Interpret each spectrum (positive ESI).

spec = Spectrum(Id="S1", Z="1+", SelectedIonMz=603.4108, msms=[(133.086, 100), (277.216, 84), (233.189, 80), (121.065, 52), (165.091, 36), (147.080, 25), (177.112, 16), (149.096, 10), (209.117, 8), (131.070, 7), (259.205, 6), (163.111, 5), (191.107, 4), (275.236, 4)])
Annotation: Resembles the [M+H]+ spectrum of Nonoxynol-9 (CCCCCCCCCc1ccc(OCCOCCOCCOCCOCCOCCOCCOCCOCCO)cc1, m/z 617.4259); the precursor differs by -CH2. Likely C32H58O10, observed as [M+H]+. Likely change: one CH2 fewer (demethylated form or lower homolog). The link is tentative. Eluted at 14.8 min.
Peaks: 121.065 = C8H9O+; 133.086 = C6H13O3+; 147.080 = C10H11O+; 165.091 = C10H13O2+; 177.112 = C8H17O4+; 209.117 = C12H17O3+; 233.189 = C16H25O+; 277.216 = C18H29O2+

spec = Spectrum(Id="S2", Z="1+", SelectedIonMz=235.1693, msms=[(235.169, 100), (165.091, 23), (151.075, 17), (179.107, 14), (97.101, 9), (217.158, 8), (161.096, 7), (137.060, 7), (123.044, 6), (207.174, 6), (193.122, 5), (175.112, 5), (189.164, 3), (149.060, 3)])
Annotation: C15H23O2+; most likely C15H22O2 as [M+H]+. No structure assigned. Eluted at 13.9 min.
Peaks: 97.101 = C7H13+; 123.044 = C7H7O2+; 137.060 = C8H9O2+ loss of C7H14; 149.060 = C9H9O2+ loss of C6H14; 151.075 = C9H11O2+ loss of C6H12; 161.096 = C11H13O+ loss of C4H10O; 165.091 = C10H13O2+ loss of C5H10; 175.112 = C12H15O+ loss of C3H8O; 179.107 = C11H15O2+ loss of C4H8; 189.164 = C14H21+ loss of CH2O2; 193.122 = C12H17O2+ loss of C3H6; 207.174 = C14H23O+ loss of CO; 217.158 = C15H21O+ loss of H2O; 235.169 = precursor

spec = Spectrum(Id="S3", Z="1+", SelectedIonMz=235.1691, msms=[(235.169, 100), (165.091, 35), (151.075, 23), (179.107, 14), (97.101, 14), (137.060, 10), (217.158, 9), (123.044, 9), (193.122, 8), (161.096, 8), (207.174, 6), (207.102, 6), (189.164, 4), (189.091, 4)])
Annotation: C15H23O2+; most likely C15H22O2 as [M+H]+. No structure assigned. Eluted at 20.0 min.
Peaks: 97.101 = C7H13+; 123.044 = C7H7O2+; 137.060 = C8H9O2+ loss of C7H14; 151.075 = C9H11O2+ loss of C6H12; 161.096 = C11H13O+ loss of C4H10O; 165.091 = C10H13O2+ loss of C5H10; 179.107 = C11H15O2+ loss of C4H8; 189.164 = C14H21+ loss of CH2O2; 193.122 = C12H17O2+ loss of C3H6; 207.174 = C14H23O+ loss of CO; 217.158 = C15H21O+ loss of H2O; 235.169 = precursor

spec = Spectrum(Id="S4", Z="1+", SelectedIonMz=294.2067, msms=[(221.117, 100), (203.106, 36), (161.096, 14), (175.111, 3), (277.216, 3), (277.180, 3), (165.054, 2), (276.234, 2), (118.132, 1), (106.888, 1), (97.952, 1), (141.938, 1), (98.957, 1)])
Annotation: Ion formula C17H28NO3+; adduct and structure open. Class: Benzene and substituted derivatives. Eluted at 12.8 min.
Peaks: 161.096 = C11H13O+; 221.117 = C13H17O3+ loss of C4H11N

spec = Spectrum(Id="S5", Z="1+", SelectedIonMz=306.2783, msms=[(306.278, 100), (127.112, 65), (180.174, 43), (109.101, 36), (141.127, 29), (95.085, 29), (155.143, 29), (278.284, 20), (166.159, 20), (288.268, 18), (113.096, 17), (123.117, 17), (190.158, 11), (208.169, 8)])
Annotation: Ion formula C20H36NO+; adduct and structure open. Eluted at 22.7 min.
Peaks: 95.085 = C7H11+; 109.101 = C8H13+; 113.096 = C7H13O+; 123.117 = C9H15+; 127.112 = C8H15O+; 141.127 = C9H17O+; 155.143 = C10H19O+; 166.159 = C11H20N+; 180.174 = C12H22N+; 190.158 = C13H20N+; 208.169 = C13H22NO+ loss of C7H14; 278.284 = C19H36N+ loss of CO; 288.268 = C20H34N+ loss of H2O; 306.278 = precursor

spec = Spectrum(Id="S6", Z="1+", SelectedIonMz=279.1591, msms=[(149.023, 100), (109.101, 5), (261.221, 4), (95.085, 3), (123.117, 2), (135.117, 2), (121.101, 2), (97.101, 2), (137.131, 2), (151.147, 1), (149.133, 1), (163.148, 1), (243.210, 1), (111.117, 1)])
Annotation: C16H22O4, [M+H]+: Dibutyl phthalate or an isomer (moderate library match). CCCCOC(=O)c1ccccc1C(=O)OCCCC. Eluted at 20.8 min.
Peaks: 95.085 = C7H11+; 109.101 = C8H13+; 121.101 = C9H13+; 123.117 = C9H15+; 135.117 = C10H15+; 137.131 = C10H17+; 149.023 = C8H5O3+

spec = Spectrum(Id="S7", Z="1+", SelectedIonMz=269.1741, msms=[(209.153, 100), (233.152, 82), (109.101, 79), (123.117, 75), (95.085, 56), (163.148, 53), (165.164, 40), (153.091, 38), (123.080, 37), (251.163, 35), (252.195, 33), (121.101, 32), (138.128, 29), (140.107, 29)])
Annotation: Ion formula C15H25O4+; adduct and structure open. Eluted at 6.2 min.
Peaks: 95.085 = C7H11+; 109.101 = C8H13+; 121.101 = C9H13+; 123.080 = C8H11O+; 123.117 = C9H15+; 153.091 = C9H13O2+; 163.148 = C12H19+; 165.164 = C12H21+; 209.153 = C13H21O2+ loss of C2H4O2; 233.152 = C15H21O2+ loss of 2 H2O; 251.163 = C15H23O3+ loss of H2O

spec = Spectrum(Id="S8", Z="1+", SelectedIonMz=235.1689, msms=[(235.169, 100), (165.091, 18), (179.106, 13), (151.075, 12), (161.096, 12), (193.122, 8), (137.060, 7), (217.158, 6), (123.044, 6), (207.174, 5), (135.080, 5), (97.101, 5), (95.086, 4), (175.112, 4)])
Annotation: C15H23O2+; most likely C15H22O2 as [M+H]+. No structure assigned. Eluted at 17.5 min.
Peaks: 95.086 = C7H11+; 97.101 = C7H13+; 123.044 = C7H7O2+; 135.080 = C9H11O+; 137.060 = C8H9O2+ loss of C7H14; 151.075 = C9H11O2+ loss of C6H12; 161.096 = C11H13O+ loss of C4H10O; 165.091 = C10H13O2+ loss of C5H10; 175.112 = C12H15O+ loss of C3H8O; 179.106 = C11H15O2+ loss of C4H8; 193.122 = C12H17O2+ loss of C3H6; 207.174 = C14H23O+ loss of CO; 217.158 = C15H21O+ loss of H2O; 235.169 = precursor

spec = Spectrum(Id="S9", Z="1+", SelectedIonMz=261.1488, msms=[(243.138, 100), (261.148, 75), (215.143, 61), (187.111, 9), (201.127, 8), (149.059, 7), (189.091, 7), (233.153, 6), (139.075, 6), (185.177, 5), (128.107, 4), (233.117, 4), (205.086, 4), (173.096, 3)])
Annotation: C16H21O3+; most likely C16H20O3 as [M+H]+. No structure assigned. Eluted at 10.4 min.
Peaks: 139.075 = C8H11O2+; 149.059 = C9H9O2+; 187.111 = C13H15O+ loss of C3H6O2; 189.091 = C12H13O2+ loss of C4H8O; 201.127 = C14H17O+ loss of C2H4O2; 215.143 = C15H19O+ loss of CH2O2; 233.117 = C14H17O3+ loss of C2H4; 233.153 = C15H21O2+ loss of CO; 243.138 = C16H19O2+ loss of H2O; 261.148 = precursor

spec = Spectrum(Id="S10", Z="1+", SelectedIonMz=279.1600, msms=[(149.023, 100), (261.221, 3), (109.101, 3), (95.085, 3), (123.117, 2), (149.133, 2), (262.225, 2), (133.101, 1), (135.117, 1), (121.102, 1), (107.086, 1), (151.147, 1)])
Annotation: Level 2: Dibutyl phthalate | C16H22O4 | [M+H]+ | c1cccc(C(=O)OCCCC)c1C(=O)OCCCC Isomers are not excluded. Eluted at 21.9 min.
Peaks: 95.085 = C7H11+; 109.101 = C8H13+; 121.102 = C9H13+; 123.117 = C9H15+; 133.101 = C10H13+; 135.117 = C10H15+; 149.023 = C8H5O3+

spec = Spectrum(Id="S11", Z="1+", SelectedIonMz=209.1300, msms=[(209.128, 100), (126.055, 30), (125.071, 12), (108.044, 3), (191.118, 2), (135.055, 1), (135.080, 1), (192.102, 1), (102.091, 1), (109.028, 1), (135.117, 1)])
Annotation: Ion formula C11H17N2O2+; adduct and structure open. Eluted at 8.6 min.
Peaks: 108.044 = C6H6NO+; 125.071 = C6H9N2O+ loss of C5H8O; 126.055 = C6H8NO2+ loss of C5H9N; 135.055 = C7H7N2O+ loss of C4H10O; 191.118 = C11H15N2O+ loss of H2O; 209.128 = precursor

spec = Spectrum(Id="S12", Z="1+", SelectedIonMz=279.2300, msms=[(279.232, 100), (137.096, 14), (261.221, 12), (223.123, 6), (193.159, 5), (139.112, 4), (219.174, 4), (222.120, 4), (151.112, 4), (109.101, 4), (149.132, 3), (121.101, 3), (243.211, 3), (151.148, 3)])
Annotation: Ion formula C18H31O2+; adduct and structure open. Eluted at 11.8 min.
Peaks: 109.101 = C8H13+; 121.101 = C9H13+; 137.096 = C9H13O+; 139.112 = C9H15O+; 149.132 = C11H17+; 151.112 = C10H15O+; 151.148 = C11H19+; 193.159 = C13H21O+ loss of C5H10O; 219.174 = C15H23O+ loss of C3H8O; 243.211 = C18H27+ loss of 2 H2O; 261.221 = C18H29O+ loss of H2O; 279.232 = precursor

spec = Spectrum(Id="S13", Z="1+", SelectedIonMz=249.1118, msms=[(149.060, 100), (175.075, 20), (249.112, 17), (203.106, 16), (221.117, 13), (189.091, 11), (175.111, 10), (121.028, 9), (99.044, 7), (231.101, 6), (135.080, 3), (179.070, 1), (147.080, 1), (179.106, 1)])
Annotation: Ion formula C14H17O4+; adduct and structure open. Eluted at 6.8 min.
Peaks: 99.044 = C5H7O2+; 121.028 = C7H5O2+; 149.060 = C9H9O2+; 175.075 = C11H11O2+ loss of C3H6O2; 175.111 = C12H15O+ loss of C2H2O3; 189.091 = C12H13O2+ loss of C2H4O2; 203.106 = C13H15O2+ loss of CH2O2; 221.117 = C13H17O3+ loss of CO; 231.101 = C14H15O3+ loss of H2O; 249.112 = precursor

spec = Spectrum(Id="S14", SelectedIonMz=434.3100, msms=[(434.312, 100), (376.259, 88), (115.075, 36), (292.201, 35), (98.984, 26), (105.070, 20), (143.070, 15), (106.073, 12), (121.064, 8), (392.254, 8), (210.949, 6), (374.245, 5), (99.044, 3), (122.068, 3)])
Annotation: Not annotated. Eluted at 7.7 min.

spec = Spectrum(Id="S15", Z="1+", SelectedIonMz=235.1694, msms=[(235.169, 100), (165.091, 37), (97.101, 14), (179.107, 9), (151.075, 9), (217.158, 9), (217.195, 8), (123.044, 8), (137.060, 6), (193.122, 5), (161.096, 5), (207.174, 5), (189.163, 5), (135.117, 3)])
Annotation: C15H23O2+; most likely C15H22O2 as [M+H]+. No structure assigned. Eluted at 12.8 min.
Peaks: 97.101 = C7H13+; 123.044 = C7H7O2+; 135.117 = C10H15+; 137.060 = C8H9O2+ loss of C7H14; 151.075 = C9H11O2+ loss of C6H12; 161.096 = C11H13O+ loss of C4H10O; 165.091 = C10H13O2+ loss of C5H10; 179.107 = C11H15O2+ loss of C4H8; 189.163 = C14H21+ loss of CH2O2; 193.122 = C12H17O2+ loss of C3H6; 207.174 = C14H23O+ loss of CO; 217.158 = C15H21O+ loss of H2O; 235.169 = precursor

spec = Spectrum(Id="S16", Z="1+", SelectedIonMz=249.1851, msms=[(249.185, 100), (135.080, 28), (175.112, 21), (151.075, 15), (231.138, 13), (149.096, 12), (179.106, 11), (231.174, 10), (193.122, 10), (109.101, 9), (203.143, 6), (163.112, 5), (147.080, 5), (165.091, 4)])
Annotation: C16H25O2+; most likely C16H24O2 as [M+H]+. No structure assigned. Eluted at 10.1 min.
Peaks: 109.101 = C8H13+; 135.080 = C9H11O+; 147.080 = C10H11O+; 149.096 = C10H13O+; 151.075 = C9H11O2+ loss of C7H14; 163.112 = C11H15O+ loss of C5H10O; 165.091 = C10H13O2+ loss of C6H12; 175.112 = C12H15O+ loss of C4H10O; 179.106 = C11H15O2+ loss of C5H10; 193.122 = C12H17O2+ loss of C4H8; 203.143 = C14H19O+ loss of C2H6O; 231.174 = C16H23O+ loss of H2O; 249.185 = precursor

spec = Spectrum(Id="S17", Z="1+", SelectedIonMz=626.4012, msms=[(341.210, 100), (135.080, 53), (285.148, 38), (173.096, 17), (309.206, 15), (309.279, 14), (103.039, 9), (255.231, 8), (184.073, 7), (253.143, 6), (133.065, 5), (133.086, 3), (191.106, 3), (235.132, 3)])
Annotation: C37H56NO7+; most likely C37H52O7 as [M+NH4]+. No structure assigned. Class: Benzene and substituted derivatives. Eluted at 23.5 min.
Peaks: 103.039 = C4H7O3+; 133.065 = C9H9O+; 135.080 = C9H11O+; 173.096 = C12H13O+; 253.143 = C14H21O4+; 255.231 = C16H31O2+; 285.148 = C18H21O3+; 309.206 = C18H29O4+; 309.279 = C20H37O2+; 341.210 = C22H29O3+

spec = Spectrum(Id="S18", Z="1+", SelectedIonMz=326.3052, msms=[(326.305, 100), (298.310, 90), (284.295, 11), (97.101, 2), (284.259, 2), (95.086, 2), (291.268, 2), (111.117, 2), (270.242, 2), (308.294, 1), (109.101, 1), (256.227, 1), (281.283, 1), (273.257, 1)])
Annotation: Ion formula C20H40NO2+; adduct and structure open. Eluted at 21.7 min.
Peaks: 284.295 = C18H38NO+ loss of C2H2O; 298.310 = C19H40NO+ loss of CO; 326.305 = precursor

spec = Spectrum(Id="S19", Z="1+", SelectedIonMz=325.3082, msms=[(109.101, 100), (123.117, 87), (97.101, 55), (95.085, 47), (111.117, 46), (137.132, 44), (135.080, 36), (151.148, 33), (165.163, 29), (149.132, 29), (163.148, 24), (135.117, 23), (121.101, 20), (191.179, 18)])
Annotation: C21H41O2+; most likely C21H40O2 as [M+H]+. No structure assigned. Eluted at 23.5 min.
Peaks: 95.085 = C7H11+; 97.101 = C7H13+; 109.101 = C8H13+; 111.117 = C8H15+; 121.101 = C9H13+; 123.117 = C9H15+; 135.117 = C10H15+; 137.132 = C10H17+; 149.132 = C11H17+; 151.148 = C11H19+; 163.148 = C12H19+; 165.163 = C12H21+

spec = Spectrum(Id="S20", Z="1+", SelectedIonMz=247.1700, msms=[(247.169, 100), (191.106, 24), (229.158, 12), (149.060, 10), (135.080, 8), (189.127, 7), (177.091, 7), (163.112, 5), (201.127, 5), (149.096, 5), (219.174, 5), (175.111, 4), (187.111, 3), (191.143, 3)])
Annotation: C16H23O2+; most likely C16H22O2 as [M+H]+. No structure assigned. Eluted at 10.7 min.
Peaks: 135.080 = C9H11O+; 149.060 = C9H9O2+ loss of C7H14; 149.096 = C10H13O+ loss of C6H10O; 163.112 = C11H15O+ loss of C5H8O; 175.111 = C12H15O+ loss of C4H8O; 177.091 = C11H13O2+ loss of C5H10; 187.111 = C13H15O+ loss of C3H8O; 189.127 = C13H17O+ loss of C3H6O; 191.106 = C12H15O2+ loss of C4H8; 191.143 = C13H19O+ loss of C3H4O; 201.127 = C14H17O+ loss of C2H6O; 219.174 = C15H23O+ loss of CO; 229.158 = C16H21O+ loss of H2O; 247.169 = precursor

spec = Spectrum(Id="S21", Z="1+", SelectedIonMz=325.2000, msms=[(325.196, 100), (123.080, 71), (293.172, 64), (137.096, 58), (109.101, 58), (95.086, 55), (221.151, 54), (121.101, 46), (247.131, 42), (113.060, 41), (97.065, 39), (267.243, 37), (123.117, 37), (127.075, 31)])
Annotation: Ion formula C18H29O5+; adduct and structure open. Eluted at 7.1 min.
Candidates for C18H28O5 [M+H]+, with the chance of each: Hymeglusin, CC(=CC(=O)O)C=C(C)CC(C)CCCCC1OC(=O)C1CO 0.15; something else 0.85
Peaks: 95.086 = C7H11+; 97.065 = C6H9O+; 109.101 = C8H13+; 113.060 = C6H9O2+; 121.101 = C9H13+; 123.080 = C8H11O+; 123.117 = C9H15+; 127.075 = C7H11O2+; 137.096 = C9H13O+; 247.131 = C15H19O3+ loss of C3H10O2; 293.172 = C17H25O4+ loss of CH4O

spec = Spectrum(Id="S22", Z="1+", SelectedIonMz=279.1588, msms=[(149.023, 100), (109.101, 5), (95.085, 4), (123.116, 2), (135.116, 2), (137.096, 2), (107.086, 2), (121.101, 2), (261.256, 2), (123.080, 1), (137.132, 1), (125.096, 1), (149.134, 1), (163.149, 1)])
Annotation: Level 2: Dibutyl phthalate | C16H22O4 | [M+H]+ | CCCCOC(=O)c1ccccc1C(=O)OCCCC Isomers are not excluded. Eluted at 25.0 min.
Peaks: 95.085 = C7H11+; 109.101 = C8H13+; 121.101 = C9H13+; 123.080 = C8H11O+; 123.116 = C9H15+; 125.096 = C8H13O+; 135.116 = C10H15+; 137.096 = C9H13O+; 137.132 = C10H17+; 149.023 = C8H5O3+

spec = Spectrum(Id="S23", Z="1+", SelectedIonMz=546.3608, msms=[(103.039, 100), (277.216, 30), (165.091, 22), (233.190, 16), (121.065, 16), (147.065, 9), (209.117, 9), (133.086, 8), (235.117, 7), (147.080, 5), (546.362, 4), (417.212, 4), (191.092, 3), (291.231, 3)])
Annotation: C28H52NO9+; most likely C28H48O9 as [M+NH4]+. No structure assigned. Eluted at 17.2 min.
Candidates for C28H48O9 [M+NH4]+, with the chance of each: CC(C)(C)CC(C)(C)c1ccc(OCCOCCOCCOCCOCCOCCOCC(=O)O)cc1 (in silico) 0.21; something else 0.79
Peaks: 103.039 = C4H7O3+; 121.065 = C8H9O+; 133.086 = C6H13O3+; 147.065 = C6H11O4+; 147.080 = C10H11O+; 165.091 = C10H13O2+; 209.117 = C12H17O3+; 233.190 = C16H25O+; 235.117 = C10H19O6+; 277.216 = C18H29O2+; 546.362 = precursor

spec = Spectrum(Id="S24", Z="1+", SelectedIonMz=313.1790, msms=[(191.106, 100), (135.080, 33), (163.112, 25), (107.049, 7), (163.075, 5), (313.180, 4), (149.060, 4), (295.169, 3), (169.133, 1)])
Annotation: C20H25O3+; most likely C20H24O3 as [M+H]+. No structure assigned. Eluted at 15.6 min.
Candidates for C20H24O3 [M+H]+, with the chance of each: 2-[[4-[2-(4-ethoxyphenyl)propan-2-yl]phenoxy]methyl]oxirane, CCOc1ccc(C(C)(C)c2ccc(OCC3CO3)cc2)cc1 0.22; COc1ccc(C(C)(C)c2ccc(OC(C)=O)c(C)c2)cc1C 0.06; CCOc1ccc(C(C(=O)CC)c2ccc(OCC)cc2)cc1 (in silico) 0.04; something else 0.68
Peaks: 107.049 = C7H7O+; 135.080 = C9H11O+; 163.075 = C10H11O2+; 163.112 = C11H15O+; 191.106 = C12H15O2+; 313.180 = precursor

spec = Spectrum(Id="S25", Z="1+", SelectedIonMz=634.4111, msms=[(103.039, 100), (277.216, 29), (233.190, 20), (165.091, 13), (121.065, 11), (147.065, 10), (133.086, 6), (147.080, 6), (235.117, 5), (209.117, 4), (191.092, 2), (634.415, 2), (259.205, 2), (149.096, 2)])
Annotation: C32H60NO11+; most likely C32H56O11 as [M+NH4]+. No structure assigned. Eluted at 16.5 min.
Candidates for C32H56O11 [M+NH4]+, with the chance of each: CC(C)(C)CC(C)(C)c1ccc(OCCOCCOCCOCCOCCOCCOCCOCCOCC(=O)O)cc1 (in silico) 0.16; CCCCCCCCc1ccc(OCCOCCOCCOCCOCCOCCOCCOCCOCC(=O)O)cc1 0.07; CCCCCCCCc1ccccc1OCCOCCOCCOCCOCCOCCOCCOCCOCC(=O)O 0.04; something else 0.73
Peaks: 103.039 = C4H7O3+; 121.065 = C8H9O+; 133.086 = C6H13O3+; 147.065 = C6H11O4+; 147.080 = C10H11O+; 165.091 = C10H13O2+; 209.117 = C12H17O3+; 233.190 = C16H25O+; 235.117 = C10H19O6+; 277.216 = C18H29O2+; 634.415 = precursor

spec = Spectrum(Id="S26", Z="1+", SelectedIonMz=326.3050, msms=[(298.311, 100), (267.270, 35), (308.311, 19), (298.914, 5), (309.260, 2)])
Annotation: Ion formula C20H40NO2+; adduct and structure open. Eluted at 25.5 min.
Peaks: 267.270 = C18H35O+ loss of C2H5NO; 298.311 = C19H40NO+ loss of CO

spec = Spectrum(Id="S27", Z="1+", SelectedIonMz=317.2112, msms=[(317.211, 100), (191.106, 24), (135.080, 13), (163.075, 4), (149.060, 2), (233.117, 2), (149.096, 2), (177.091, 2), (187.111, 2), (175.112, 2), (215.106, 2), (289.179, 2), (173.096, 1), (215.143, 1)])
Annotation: Ion formula C20H29O3+; adduct and structure open. Eluted at 21.5 min.
Peaks: 135.080 = C9H11O+; 149.060 = C9H9O2+; 149.096 = C10H13O+; 163.075 = C10H11O2+; 173.096 = C12H13O+; 175.112 = C12H15O+; 177.091 = C11H13O2+; 187.111 = C13H15O+; 191.106 = C12H15O2+; 215.106 = C14H15O2+; 215.143 = C15H19O+; 233.117 = C14H17O3+ loss of C6H12; 289.179 = C18H25O3+ loss of C2H4; 317.211 = precursor

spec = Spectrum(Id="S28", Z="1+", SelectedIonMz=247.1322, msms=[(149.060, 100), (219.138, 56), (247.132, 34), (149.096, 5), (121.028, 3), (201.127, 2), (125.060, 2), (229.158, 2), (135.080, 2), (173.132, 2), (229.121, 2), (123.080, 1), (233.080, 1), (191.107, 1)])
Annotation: Ion formula C15H19O3+; adduct and structure open. Class: Organooxygen compounds. Eluted at 5.4 min.
Peaks: 149.060 = C9H9O2+ loss of C6H10O; 149.096 = C10H13O+ loss of C5H6O2; 219.138 = C14H19O2+ loss of CO; 247.132 = precursor

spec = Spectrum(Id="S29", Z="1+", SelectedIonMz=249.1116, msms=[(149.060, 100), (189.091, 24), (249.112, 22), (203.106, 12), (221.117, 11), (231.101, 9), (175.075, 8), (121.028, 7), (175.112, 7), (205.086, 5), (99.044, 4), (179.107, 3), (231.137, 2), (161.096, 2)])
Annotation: Ion formula C14H17O4+; adduct and structure open. Eluted at 5.9 min.
Peaks: 121.028 = C7H5O2+; 149.060 = C9H9O2+; 175.075 = C11H11O2+ loss of C3H6O2; 175.112 = C12H15O+ loss of C2H2O3; 189.091 = C12H13O2+ loss of C2H4O2; 203.106 = C13H15O2+ loss of CH2O2; 205.086 = C12H13O3+ loss of C2H4O; 221.117 = C13H17O3+ loss of CO; 231.101 = C14H15O3+ loss of H2O; 249.112 = precursor

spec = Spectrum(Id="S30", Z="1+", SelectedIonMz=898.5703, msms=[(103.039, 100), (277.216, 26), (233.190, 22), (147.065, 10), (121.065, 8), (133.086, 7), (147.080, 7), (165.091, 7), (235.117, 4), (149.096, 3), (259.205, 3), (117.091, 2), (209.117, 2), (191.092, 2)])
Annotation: C44H84NO17+; most likely C44H80O17 as [M+NH4]+. No structure assigned. Eluted at 15.1 min.
Candidates for C44H80O17 [M+NH4]+, with the chance of each: CCCCCCCCc1ccc(OCCOCCOCCOCCOCCOCCOCCOCCOCCOCCOCCOCCOCCOCCOCC(=O)O)cc1 0.19; CC(C)(C)CC(C)(C)c1ccc(OCCOCCOCCOCCOCCOCCOCCOCCOCCOCCOCCOCCOCCOCCOCC(=O)O)cc1 (in silico) 0.09; something else 0.72
Peaks: 103.039 = C4H7O3+; 121.065 = C8H9O+; 133.086 = C6H13O3+; 147.065 = C6H11O4+; 147.080 = C10H11O+; 165.091 = C10H13O2+; 233.190 = C16H25O+; 277.216 = C18H29O2+

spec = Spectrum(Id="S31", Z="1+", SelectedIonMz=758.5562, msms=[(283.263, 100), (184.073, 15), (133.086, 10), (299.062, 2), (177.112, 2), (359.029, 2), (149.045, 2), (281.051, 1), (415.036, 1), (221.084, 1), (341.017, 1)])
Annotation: C38H80NO13+; most likely C38H76O13 as [M+NH4]+. No structure assigned. Eluted at 24.4 min.
Candidates for C38H76O13 [M+NH4]+, with the chance of each: CCCCCCCCCCCCCCCC(=O)OCCOCCOCCOCCOCCOCCOCCOCCOCCOCCOCCO 0.60; something else 0.40
Peaks: 133.086 = C6H13O3+; 283.263 = C18H35O2+

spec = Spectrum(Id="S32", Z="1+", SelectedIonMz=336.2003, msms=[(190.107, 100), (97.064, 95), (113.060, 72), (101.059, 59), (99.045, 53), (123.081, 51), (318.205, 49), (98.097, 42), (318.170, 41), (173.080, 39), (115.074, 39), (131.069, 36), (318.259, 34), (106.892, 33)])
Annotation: Ion formula C15H30NO7+; adduct and structure open. This ion alone may not settle the call. Eluted at 5.1 min.
Peaks: 97.064 = C6H9O+; 98.097 = C6H12N+; 99.045 = C5H7O2+; 101.059 = C5H9O2+; 113.060 = C6H9O2+; 115.074 = C6H11O2+; 123.081 = C8H11O+; 131.069 = C6H11O3+; 173.080 = C8H13O4+; 190.107 = C8H16NO4+

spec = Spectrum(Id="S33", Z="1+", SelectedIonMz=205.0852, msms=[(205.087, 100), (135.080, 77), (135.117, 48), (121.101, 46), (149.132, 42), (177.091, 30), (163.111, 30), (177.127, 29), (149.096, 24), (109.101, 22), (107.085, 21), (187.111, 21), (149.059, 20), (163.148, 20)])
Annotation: Ion formula C12H13O3+; adduct and structure open. Eluted at 22.8 min.
Peaks: 107.085 = C8H11+ loss of C4H2O3; 121.101 = C9H13+ loss of C3O3; 135.080 = C9H11O+ loss of C3H2O2; 149.059 = C9H9O2+ loss of C3H4O; 149.096 = C10H13O+ loss of C2O2; 177.091 = C11H13O2+ loss of CO; 205.087 = precursor

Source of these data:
Species: Homo sapiens
Acquired on: LTQ Orbitrap Velos
Preparation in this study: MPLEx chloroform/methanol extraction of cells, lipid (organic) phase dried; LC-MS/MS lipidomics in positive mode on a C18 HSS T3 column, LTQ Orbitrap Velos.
Material: primary lung fibroblasts
Time: 24 h
Method: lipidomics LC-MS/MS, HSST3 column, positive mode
Treatment: icMERS-CoV infection
Data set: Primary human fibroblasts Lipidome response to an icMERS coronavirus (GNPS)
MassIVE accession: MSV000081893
